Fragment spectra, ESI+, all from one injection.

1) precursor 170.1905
m/z: 55.055 Int.: 24.3 C4H7+
m/z: 56.965 Int.: 1.7
m/z: 57.070 Int.: 5.1 C4H9+
m/z: 58.066 Int.: 1.8 C3H8N+
m/z: 69.070 Int.: 34.1 C5H9+
m/z: 71.086 Int.: 4.7 C5H11+ (C6H13N lost)
m/z: 81.070 Int.: 1.3
m/z: 83.086 Int.: 30.2 C6H11+ (C5H13N lost)
m/z: 84.081 Int.: 1.1
m/z: 85.101 Int.: 1.6 C6H13+ (C5H11N lost)
m/z: 95.049 Int.: 1.4
m/z: 97.101 Int.: 20.1 C7H13+ (C4H11N lost)
m/z: 111.117 Int.: 3.0 C8H15+ (C3H9N lost)
m/z: 124.121 Int.: 1.1
m/z: 152.116 Int.: 1.1
m/z: 170.191 Int.: 100.0 precursor
Which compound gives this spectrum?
Composition C11H24N+; not identified further. Eluted at 262 s.

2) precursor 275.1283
m/z: 69.070 Int.: 9.8 C5H9+
m/z: 81.070 Int.: 11.7 C6H9+
m/z: 91.054 Int.: 44.3 C7H7+
m/z: 95.086 Int.: 20.5 C7H11+
m/z: 97.065 Int.: 9.8 C6H9O+
m/z: 105.034 Int.: 95.5 C7H5O+
m/z: 105.070 Int.: 11.1 C8H9+
m/z: 107.049 Int.: 15.8 C7H7O+
m/z: 107.085 Int.: 9.2 C8H11+
m/z: 111.081 Int.: 27.1 C7H11O+
m/z: 113.060 Int.: 7.9 C6H9O2+
m/z: 123.081 Int.: 9.7 C8H11O+
m/z: 125.096 Int.: 10.5 C8H13O+
m/z: 143.085 Int.: 8.8 C11H11+
m/z: 144.045 Int.: 8.7
m/z: 147.117 Int.: 8.7 C11H15+
m/z: 155.086 Int.: 23.2 C12H11+
m/z: 157.102 Int.: 9.1 C12H13+
m/z: 159.081 Int.: 9.9 C11H11O+
m/z: 169.102 Int.: 8.8 C13H13+
m/z: 171.081 Int.: 26.4 C12H11O+
m/z: 173.133 Int.: 9.5 C13H17+
m/z: 183.117 Int.: 49.8 C14H15+ (C2H4O4 lost)
m/z: 193.102 Int.: 7.7 C15H13+ (CH6O4 lost)
m/z: 201.128 Int.: 32.7 C14H17O+ (C2H2O3 lost)
m/z: 211.112 Int.: 46.0 C15H15O+ (CH2O2 + H2O lost)
m/z: 229.123 Int.: 100.0 C15H17O2+ (CH2O2 lost)
m/z: 257.117 Int.: 19.8 C16H17O3+ (H2O lost)
Identity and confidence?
Composition C16H19O4+; not identified further. Eluted at 263 s.

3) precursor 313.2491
m/z: 69.070 Int.: 6.7 C5H9+
m/z: 81.070 Int.: 4.3 C6H9+
m/z: 83.086 Int.: 7.8 C6H11+
m/z: 84.081 Int.: 100.0 C5H10N+
m/z: 93.070 Int.: 5.3 C7H9+
m/z: 95.086 Int.: 4.2 C7H11+
m/z: 97.102 Int.: 4.9 C7H13+
m/z: 107.086 Int.: 3.4
m/z: 120.081 Int.: 11.8 C8H10N+
m/z: 125.097 Int.: 3.1
m/z: 128.144 Int.: 3.6
m/z: 129.102 Int.: 51.2 C6H13N2O+
m/z: 130.086 Int.: 34.3 C6H12NO2+
m/z: 147.113 Int.: 21.9 C6H15N2O2+
m/z: 149.133 Int.: 6.9 C11H17+
m/z: 155.083 Int.: 3.7
m/z: 167.145 Int.: 4.7
m/z: 197.108 Int.: 3.2
m/z: 250.217 Int.: 8.2 C16H28NO+ (CH5NO2 lost)
m/z: 252.114 Int.: 3.8
m/z: 264.203 Int.: 3.2
m/z: 267.250 Int.: 6.2
m/z: 295.120 Int.: 42.6
m/z: 295.154 Int.: 4.0
m/z: 313.250 Int.: 40.2 precursor
Which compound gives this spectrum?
Composition C17H33N2O3+; not identified further. Eluted at 252 s.

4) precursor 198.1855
m/z: 55.055 Int.: 28.7 C4H7+
m/z: 57.070 Int.: 22.2 C4H9+
m/z: 69.070 Int.: 39.5 C5H9+
m/z: 71.086 Int.: 11.4 C5H11+
m/z: 72.081 Int.: 9.1 C4H10N+
m/z: 81.070 Int.: 27.8 C6H9+
m/z: 83.086 Int.: 100.0 C6H11+
m/z: 85.065 Int.: 7.6 C5H9O+
m/z: 86.060 Int.: 16.2 C4H8NO+
m/z: 93.070 Int.: 16.7 C7H9+
m/z: 95.086 Int.: 26.1 C7H11+
m/z: 97.065 Int.: 24.5 C6H9O+
m/z: 97.101 Int.: 65.0 C7H13+
m/z: 100.076 Int.: 26.2 C5H10NO+ (C7H14 lost)
m/z: 107.086 Int.: 35.0 C8H11+ (C4H13NO lost)
m/z: 109.101 Int.: 13.4 C8H13+ (C4H11NO lost)
m/z: 111.081 Int.: 21.7 C7H11O+ (C5H13N lost)
m/z: 114.091 Int.: 25.1 C6H12NO+ (C6H12 lost)
m/z: 121.101 Int.: 23.4 C9H13+ (C3H11NO lost)
m/z: 123.117 Int.: 15.5 C9H15+ (C3H9NO lost)
m/z: 125.096 Int.: 16.9 C8H13O+ (C4H11N lost)
m/z: 128.107 Int.: 14.5 C7H14NO+ (C5H10 lost)
m/z: 135.117 Int.: 9.2 C10H15+ (C2H9NO lost)
m/z: 142.123 Int.: 7.2 C8H16NO+ (C4H8 lost)
m/z: 156.175 Int.: 8.9 C10H22N+ (C2H2O lost)
m/z: 163.148 Int.: 94.1 C12H19+ (H2O + NH3 lost)
m/z: 181.159 Int.: 50.9 C12H21O+ (NH3 lost)
m/z: 198.186 Int.: 86.4 precursor
What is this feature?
Composition C12H24NO+; not identified further. Eluted at 258 s.

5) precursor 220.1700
m/z: 81.070 Int.: 4.5 C6H9+
m/z: 91.054 Int.: 7.7 C7H7+
m/z: 93.070 Int.: 5.7 C7H9+
m/z: 105.070 Int.: 9.6 C8H9+
m/z: 106.999 Int.: 6.0
m/z: 107.086 Int.: 3.3
m/z: 117.070 Int.: 3.5
m/z: 119.086 Int.: 35.7 C9H11+
m/z: 131.086 Int.: 3.3
m/z: 133.101 Int.: 8.1 C10H13+ (C4H9NO lost)
m/z: 143.086 Int.: 6.6 C11H11+ (C3H11NO lost)
m/z: 147.118 Int.: 6.2 C11H15+ (C3H7NO lost)
m/z: 159.117 Int.: 19.2 C12H15+ (C2H7NO lost)
m/z: 161.097 Int.: 4.7 C11H13O+ (C3H9N lost)
m/z: 161.133 Int.: 100.0 C12H17+ (C2H5NO lost)
m/z: 172.079 Int.: 10.5
m/z: 175.148 Int.: 16.2 C13H19+ (CH3NO lost)
m/z: 176.097 Int.: 4.1
m/z: 185.133 Int.: 40.1 C14H17+ (H2O + NH3 lost)
m/z: 202.160 Int.: 6.2 C14H20N+ (H2O lost)
m/z: 203.143 Int.: 84.5 C14H19O+ (NH3 lost)
m/z: 220.170 Int.: 38.6 precursor
Which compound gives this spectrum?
Composition C14H22NO+; not identified further. Eluted at 264 s.

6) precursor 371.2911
m/z: 70.065 Int.: 3.5
m/z: 71.086 Int.: 4.1 C5H11+
m/z: 81.070 Int.: 3.8 C6H9+
m/z: 84.081 Int.: 100.0 C5H10N+
m/z: 95.086 Int.: 5.0 C7H11+
m/z: 99.081 Int.: 4.0 C6H11O+
m/z: 109.101 Int.: 4.0 C8H13+
m/z: 129.102 Int.: 49.5 C6H13N2O+
m/z: 130.086 Int.: 49.8 C6H12NO2+
m/z: 147.113 Int.: 21.1 C6H15N2O2+
m/z: 210.831 Int.: 3.1
m/z: 242.212 Int.: 5.6
m/z: 308.259 Int.: 3.0 C19H34NO2+ (CH5NO2 lost)
m/z: 311.271 Int.: 10.1 C18H35N2O2+ (C2H4O2 lost)
m/z: 353.282 Int.: 10.5
m/z: 371.291 Int.: 90.1 precursor
Best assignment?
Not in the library, but it fragments like Lys-C12:0 (CCCCCCCCCCCC(=O)NC(CCCCN)C(=O)O) offset by +42.0106 = +C2H2O. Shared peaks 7, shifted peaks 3. So [M+H]+ of C20H38N2O4. Most simply an acetyl group added, position undetermined. Eluted at 254 s.

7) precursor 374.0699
m/z: 95.013 Int.: 11.2 C5H3O2+
m/z: 124.039 Int.: 20.9 C6H6NO2+
m/z: 142.050 Int.: 100.0 C6H8NO3+
m/z: 191.016 Int.: 7.5 C10H7O2S+
What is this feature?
Formula C18H15NO6S ([M+H]+), rings plus double bonds: 12. No structure assigned. Eluted at 252 s.

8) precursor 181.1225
m/z: 56.965 Int.: 1.8
m/z: 57.070 Int.: 1.1 C4H9+
m/z: 59.050 Int.: 1.3 C3H7O+
m/z: 69.070 Int.: 1.7 C5H9+
m/z: 79.055 Int.: 1.7 C6H7+
m/z: 81.070 Int.: 3.1 C6H9+
m/z: 83.086 Int.: 0.8 C6H11+ (C5H6O2 lost)
m/z: 93.070 Int.: 4.4 C7H9+ (C4H8O2 lost)
m/z: 95.086 Int.: 6.5 C7H11+ (C4H6O2 lost)
m/z: 97.065 Int.: 1.0 C6H9O+ (C5H8O lost)
m/z: 107.086 Int.: 11.9 C8H11+ (C3H6O2 lost)
m/z: 109.101 Int.: 0.9 C8H13+ (C3H4O2 lost)
m/z: 111.044 Int.: 1.4 C6H7O2+ (C5H10 lost)
m/z: 111.081 Int.: 0.9
m/z: 116.972 Int.: 1.5
m/z: 119.086 Int.: 1.6 C9H11+ (C2H6O2 lost)
m/z: 121.065 Int.: 0.9 C8H9O+ (C3H8O lost)
m/z: 121.101 Int.: 7.4 C9H13+ (C2H4O2 lost)
m/z: 123.081 Int.: 2.7 C8H11O+ (C3H6O lost)
m/z: 125.060 Int.: 1.8 C7H9O2+ (C4H8 lost)
m/z: 135.117 Int.: 22.1 C10H15+ (CH2O2 lost)
m/z: 137.133 Int.: 1.4 C10H17+ (CO2 lost)
m/z: 139.076 Int.: 4.5 C8H11O2+ (C3H6 lost)
m/z: 140.069 Int.: 0.9
m/z: 145.101 Int.: 5.6 C11H13+ (2 H2O lost)
m/z: 153.127 Int.: 1.4 C10H17O+ (CO lost)
m/z: 163.112 Int.: 16.3 C11H15O+ (H2O lost)
m/z: 181.122 Int.: 100.0 precursor
Identity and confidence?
Dihydroactinidiolide, C11H16O2, [M+H]+, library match (level 2). SMILES CC1(C)CCCC2(C)OC(=O)C=C12. Eluted at 264 s.

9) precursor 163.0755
m/z: 93.070 Int.: 5.2 C7H9+ (C3H2O2 lost)
m/z: 105.034 Int.: 100.0 C7H5O+ (C3H6O lost)
m/z: 107.086 Int.: 7.3 C8H11+ (C2O2 lost)
m/z: 121.101 Int.: 6.2
m/z: 135.117 Int.: 4.0
m/z: 145.101 Int.: 3.2
m/z: 163.076 Int.: 29.0 precursor
What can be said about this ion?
Composition C10H11O2+; not identified further. Eluted at 254 s.

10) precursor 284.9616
m/z: 63.000 Int.: 100.0
m/z: 71.086 Int.: 6.4 C5H11+
m/z: 81.071 Int.: 3.7
m/z: 98.984 Int.: 73.1
m/z: 99.081 Int.: 5.8 C6H11O+
m/z: 107.086 Int.: 9.3
m/z: 125.000 Int.: 57.1
m/z: 128.071 Int.: 23.3
m/z: 129.074 Int.: 14.3
m/z: 160.977 Int.: 63.3
m/z: 186.993 Int.: 6.4
m/z: 203.179 Int.: 3.9
m/z: 222.969 Int.: 49.0
m/z: 225.104 Int.: 10.1
m/z: 251.082 Int.: 4.3
m/z: 253.097 Int.: 51.4
m/z: 284.961 Int.: 25.8 precursor
What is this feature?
C6H13Cl3O4P+; most likely C6H12Cl3O4P as [M+H]+. No structure assigned. Eluted at 255 s.
Ranked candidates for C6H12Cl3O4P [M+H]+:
  0.47 Tris(2-chloroethyl) phosphate, O=P(OCCCl)(OCCCl)OCCCl
  0.53 none of these

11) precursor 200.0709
m/z: 56.965 Int.: 1.2
m/z: 57.070 Int.: 0.9
m/z: 60.045 Int.: 2.3
m/z: 74.060 Int.: 2.8
m/z: 79.060 Int.: 0.7
m/z: 82.060 Int.: 0.7
m/z: 97.891 Int.: 0.8
m/z: 103.055 Int.: 3.9 C8H7+ (C4H3NO2 lost)
m/z: 105.034 Int.: 4.7 C7H5O+ (C5H5NO lost)
m/z: 114.128 Int.: 1.8
m/z: 117.070 Int.: 1.7 C9H9+ (C3HNO2 lost)
m/z: 131.049 Int.: 15.9 C9H7O+ (C3H3NO lost)
m/z: 133.029 Int.: 6.5 C8H5O2+ (C4H5N lost)
m/z: 140.107 Int.: 3.2
m/z: 145.065 Int.: 2.8 C10H9O+ (C2HNO lost)
m/z: 159.045 Int.: 15.7 C10H7O2+ (C2H3N lost)
m/z: 172.022 Int.: 1.7
m/z: 172.040 Int.: 3.3 C10H6NO2+ (C2H4 lost)
m/z: 172.076 Int.: 1.3 C11H10NO+ (CO lost)
m/z: 173.060 Int.: 17.6 C11H9O2+ (HCN lost)
m/z: 176.981 Int.: 3.3
m/z: 181.017 Int.: 1.0
m/z: 182.060 Int.: 9.8 C12H8NO+ (H2O lost)
m/z: 183.067 Int.: 1.7
m/z: 194.992 Int.: 1.2
m/z: 200.071 Int.: 100.0 precursor
Identity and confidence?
Composition C12H10NO2+; not identified further. Eluted at 260 s.

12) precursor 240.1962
m/z: 55.055 Int.: 7.8 C4H7+
m/z: 57.070 Int.: 3.7
m/z: 67.055 Int.: 17.3 C5H7+
m/z: 69.070 Int.: 14.2 C5H9+
m/z: 70.066 Int.: 3.4
m/z: 79.054 Int.: 23.0 C6H7+
m/z: 81.070 Int.: 24.8 C6H9+
m/z: 83.086 Int.: 5.2 C6H11+
m/z: 88.039 Int.: 44.0 C3H6NO2+
m/z: 91.054 Int.: 3.5
m/z: 93.070 Int.: 44.2 C7H9+
m/z: 95.086 Int.: 17.5 C7H11+
m/z: 97.101 Int.: 3.7
m/z: 107.086 Int.: 24.1 C8H11+
m/z: 109.101 Int.: 6.4 C8H13+
m/z: 121.065 Int.: 5.0 C8H9O+
m/z: 121.101 Int.: 18.1 C9H13+
m/z: 123.117 Int.: 4.2 C9H15+
m/z: 125.060 Int.: 4.6 C7H9O2+
m/z: 128.071 Int.: 29.7 C6H10NO2+
m/z: 135.080 Int.: 5.9
m/z: 135.117 Int.: 4.8 C10H15+
m/z: 139.076 Int.: 4.4 C8H11O2+
m/z: 149.096 Int.: 3.4
m/z: 163.148 Int.: 41.3 C12H19+ (C2H7NO2 lost)
m/z: 180.175 Int.: 100.0 C12H22N+ (C2H4O2 lost)
m/z: 222.185 Int.: 3.6
m/z: 240.196 Int.: 77.3 precursor
Which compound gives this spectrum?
Composition C14H26NO2+; not identified further. Eluted at 263 s.

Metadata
Organism listed for the study: Bacteria
Instrument: Q Exactive
This injection: treatment: iron added; strain: JB182
Title: Cheese culture extracts 20190516
Tags: cheese, bacteria, siderophore
